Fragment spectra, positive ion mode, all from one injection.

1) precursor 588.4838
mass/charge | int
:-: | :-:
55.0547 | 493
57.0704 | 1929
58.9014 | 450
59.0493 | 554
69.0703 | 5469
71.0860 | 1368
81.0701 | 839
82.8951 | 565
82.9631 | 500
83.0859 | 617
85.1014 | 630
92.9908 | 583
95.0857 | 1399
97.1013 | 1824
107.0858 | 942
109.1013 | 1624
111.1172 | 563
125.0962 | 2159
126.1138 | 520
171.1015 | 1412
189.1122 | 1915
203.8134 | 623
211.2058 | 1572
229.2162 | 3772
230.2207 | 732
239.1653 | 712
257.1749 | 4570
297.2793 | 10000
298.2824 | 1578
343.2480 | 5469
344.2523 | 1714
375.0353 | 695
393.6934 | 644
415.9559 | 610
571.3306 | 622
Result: Ion C33H66NO7+, likely [M+NH4]+ of C33H62O7; structure open. Class: Fatty Acyls. Eluted at 462 s.
Assigned peaks: 343.2480 C19H35O5+; 297.2793 C19H37O2+; 257.1749 C14H25O4+; 239.1653 C14H23O3+; 229.2162 C14H29O2+; 211.2058 C14H27O+; 189.1122 C9H17O4+; 171.1015 C9H15O3+; 125.0962 C8H13O+; 111.1172 C8H15+; 109.1013 C8H13+; 107.0858 C8H11+; 97.1013 C7H13+; 95.0857 C7H11+; 85.1014 C6H13+; 83.0859 C6H11+; 81.0701 C6H9+; 71.0860 C5H11+; 69.0703 C5H9+; 59.0493 C3H7O+; 57.0704 C4H9+; 55.0547 C4H7+

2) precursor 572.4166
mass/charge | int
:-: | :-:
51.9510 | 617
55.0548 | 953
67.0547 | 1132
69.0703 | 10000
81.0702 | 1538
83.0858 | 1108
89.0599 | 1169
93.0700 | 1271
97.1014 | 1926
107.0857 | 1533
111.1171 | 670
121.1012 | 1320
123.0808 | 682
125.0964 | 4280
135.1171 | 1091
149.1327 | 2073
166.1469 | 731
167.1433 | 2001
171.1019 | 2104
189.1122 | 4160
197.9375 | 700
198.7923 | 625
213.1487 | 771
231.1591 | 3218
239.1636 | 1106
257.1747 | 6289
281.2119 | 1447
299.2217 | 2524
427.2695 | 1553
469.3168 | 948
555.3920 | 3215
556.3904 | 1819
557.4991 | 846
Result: Ion C31H58NO8+, likely [M+NH4]+ of C31H54O8; structure open. Eluted at 428 s.
Assigned peaks: 469.3168 C26H45O7+ (loss of C5H13NO); 427.2695 C23H39O7+ (loss of C8H19NO); 299.2217 C17H31O4+; 281.2119 C17H29O3+; 257.1747 C14H25O4+; 239.1636 C14H23O3+; 231.1591 C12H23O4+; 213.1487 C12H21O3+; 189.1122 C9H17O4+; 171.1019 C9H15O3+; 167.1433 C11H19O+; 149.1327 C11H17+; 135.1171 C10H15+; 125.0964 C8H13O+; 123.0808 C8H11O+; 121.1012 C9H13+; 111.1171 C8H15+; 107.0857 C8H11+; 97.1014 C7H13+; 93.0700 C7H9+; 83.0858 C6H11+; 81.0702 C6H9+; 69.0703 C5H9+; 67.0547 C5H7+; 55.0548 C4H7+

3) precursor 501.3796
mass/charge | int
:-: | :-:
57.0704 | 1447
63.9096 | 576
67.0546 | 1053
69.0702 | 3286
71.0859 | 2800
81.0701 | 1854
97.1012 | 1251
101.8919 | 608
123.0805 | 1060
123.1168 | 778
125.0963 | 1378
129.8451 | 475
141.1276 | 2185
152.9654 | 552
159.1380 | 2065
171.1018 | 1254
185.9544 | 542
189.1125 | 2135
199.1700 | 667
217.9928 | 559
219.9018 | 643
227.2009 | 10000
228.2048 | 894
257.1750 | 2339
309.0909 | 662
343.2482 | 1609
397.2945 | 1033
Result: Composition C28H53O7+; not identified further. Another ion of the same compound would help confirm this. Eluted at 411 s.
Assigned peaks: 397.2945 C23H41O5+ (loss of C5H12O2); 343.2482 C19H35O5+ (loss of C9H18O2); 257.1750 C14H25O4+; 227.2009 C14H27O2+; 199.1700 C12H23O2+; 189.1125 C9H17O4+; 171.1018 C9H15O3+; 159.1380 C9H19O2+; 141.1276 C9H17O+; 125.0963 C8H13O+; 123.1168 C9H15+; 123.0805 C8H11O+; 97.1012 C7H13+; 81.0701 C6H9+; 71.0859 C5H11+; 69.0702 C5H9+; 67.0546 C5H7+; 57.0704 C4H9+

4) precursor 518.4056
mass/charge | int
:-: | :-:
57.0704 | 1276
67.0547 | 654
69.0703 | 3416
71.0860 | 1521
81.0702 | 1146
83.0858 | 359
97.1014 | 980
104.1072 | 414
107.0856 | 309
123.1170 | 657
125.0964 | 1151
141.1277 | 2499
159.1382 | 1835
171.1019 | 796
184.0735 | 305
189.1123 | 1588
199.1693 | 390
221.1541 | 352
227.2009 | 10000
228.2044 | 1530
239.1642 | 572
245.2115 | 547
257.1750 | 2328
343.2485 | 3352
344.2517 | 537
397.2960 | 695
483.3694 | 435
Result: Ion C28H56NO7+, likely [M+NH4]+ of C28H52O7; structure open. Eluted at 411 s.
Assigned peaks: 483.3694 C28H51O6+ (loss of H2O + NH3); 343.2485 C19H35O5+ (loss of C9H21NO2); 257.1750 C14H25O4+; 245.2115 C14H29O3+; 239.1642 C14H23O3+; 227.2009 C14H27O2+; 189.1123 C9H17O4+; 171.1019 C9H15O3+; 159.1382 C9H19O2+; 141.1277 C9H17O+; 125.0964 C8H13O+; 123.1170 C9H15+; 97.1014 C7H13+; 81.0702 C6H9+; 71.0860 C5H11+; 69.0703 C5H9+; 67.0547 C5H7+; 57.0704 C4H9+
Structure candidates for C28H52O7 [M+NH4]+, most likely first: CCCCCCCCC(=O)OCC(C)(C)COC(=O)CCCCCCCC(=O)OCC(C)(C)CO (in silico), p=0.15; none of these, p=0.85

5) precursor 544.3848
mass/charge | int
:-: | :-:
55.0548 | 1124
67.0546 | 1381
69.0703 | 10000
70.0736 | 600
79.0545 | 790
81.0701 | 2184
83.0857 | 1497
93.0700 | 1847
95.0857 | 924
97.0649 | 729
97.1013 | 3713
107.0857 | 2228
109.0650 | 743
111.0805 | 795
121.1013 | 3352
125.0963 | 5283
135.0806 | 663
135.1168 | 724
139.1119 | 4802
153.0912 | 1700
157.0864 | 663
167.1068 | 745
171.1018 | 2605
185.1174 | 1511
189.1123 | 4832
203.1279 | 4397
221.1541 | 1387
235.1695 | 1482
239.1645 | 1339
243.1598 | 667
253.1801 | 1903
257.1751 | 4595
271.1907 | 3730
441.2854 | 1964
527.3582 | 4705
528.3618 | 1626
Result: Ion C29H54NO8+, likely [M+NH4]+ of C29H50O8; structure open. Eluted at 405 s.
Assigned peaks: 527.3582 C29H51O8+ (loss of NH3); 441.2854 C24H41O7+ (loss of C5H13NO); 271.1907 C15H27O4+; 257.1751 C14H25O4+; 253.1801 C15H25O3+; 243.1598 C13H23O4+; 239.1645 C14H23O3+; 235.1695 C15H23O2+; 221.1541 C14H21O2+; 203.1279 C10H19O4+; 189.1123 C9H17O4+; 185.1174 C10H17O3+; 171.1018 C9H15O3+; 167.1068 C10H15O2+; 157.0864 C8H13O3+; 153.0912 C9H13O2+; 139.1119 C9H15O+; 135.1168 C10H15+; 135.0806 C9H11O+; 125.0963 C8H13O+; 121.1013 C9H13+; 111.0805 C7H11O+; 109.0650 C7H9O+; 107.0857 C8H11+; 97.1013 C7H13+; 97.0649 C6H9O+; 95.0857 C7H11+; 93.0700 C7H9+; 83.0857 C6H11+; 81.0701 C6H9+; 79.0545 C6H7+; 69.0703 C5H9+; 67.0546 C5H7+; 55.0548 C4H7+

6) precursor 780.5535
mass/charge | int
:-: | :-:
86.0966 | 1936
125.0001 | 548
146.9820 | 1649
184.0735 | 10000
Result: Composition C44H79NO8P+; not identified further. Eluted at 450 s.
Assigned peaks: 184.0735 C5H15NO4P+; 125.0001 C2H6O4P+; 86.0966 C5H12N+

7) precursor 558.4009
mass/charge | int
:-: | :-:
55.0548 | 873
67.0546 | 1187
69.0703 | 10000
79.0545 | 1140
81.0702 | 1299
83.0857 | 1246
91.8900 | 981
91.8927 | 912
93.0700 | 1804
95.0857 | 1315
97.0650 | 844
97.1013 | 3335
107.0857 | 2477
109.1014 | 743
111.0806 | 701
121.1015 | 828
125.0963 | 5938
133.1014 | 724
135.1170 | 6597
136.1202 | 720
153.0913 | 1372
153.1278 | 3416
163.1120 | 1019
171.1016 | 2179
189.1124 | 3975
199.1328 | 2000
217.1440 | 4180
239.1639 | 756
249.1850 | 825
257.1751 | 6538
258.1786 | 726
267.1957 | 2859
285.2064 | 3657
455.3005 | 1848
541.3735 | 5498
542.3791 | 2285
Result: Ion C30H56NO8+, likely [M+NH4]+ of C30H52O8; structure open. Eluted at 418 s.
Assigned peaks: 541.3735 C30H53O8+ (loss of NH3); 455.3005 C25H43O7+ (loss of C5H13NO); 285.2064 C16H29O4+; 267.1957 C16H27O3+; 257.1751 C14H25O4+; 249.1850 C16H25O2+; 239.1639 C14H23O3+; 217.1440 C11H21O4+; 199.1328 C11H19O3+; 189.1124 C9H17O4+; 171.1016 C9H15O3+; 163.1120 C11H15O+; 153.1278 C10H17O+; 153.0913 C9H13O2+; 135.1170 C10H15+; 133.1014 C10H13+; 125.0963 C8H13O+; 121.1015 C9H13+; 111.0806 C7H11O+; 109.1014 C8H13+; 107.0857 C8H11+; 97.1013 C7H13+; 97.0650 C6H9O+; 95.0857 C7H11+; 93.0700 C7H9+; 83.0857 C6H11+; 81.0702 C6H9+; 79.0545 C6H7+; 69.0703 C5H9+; 67.0546 C5H7+; 55.0548 C4H7+

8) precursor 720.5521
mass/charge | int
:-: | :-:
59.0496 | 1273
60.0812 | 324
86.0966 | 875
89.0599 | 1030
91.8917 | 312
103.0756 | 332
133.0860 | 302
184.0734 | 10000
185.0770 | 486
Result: phosphatidylcholine; PC 31:0; C39H78NO8P; [M+H]+. Eluted at 427 s.
Assigned peaks: 184.0734 C5H15NO4P+; 86.0966 C5H12N+; 59.0496 C3H7O+

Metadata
Species: Mus musculus
Acquired on: Q Exactive
Method: C18 positive mode DDA Q Exactive
Material: serum
Data set: Maternal Infant Mouse Antibiotics
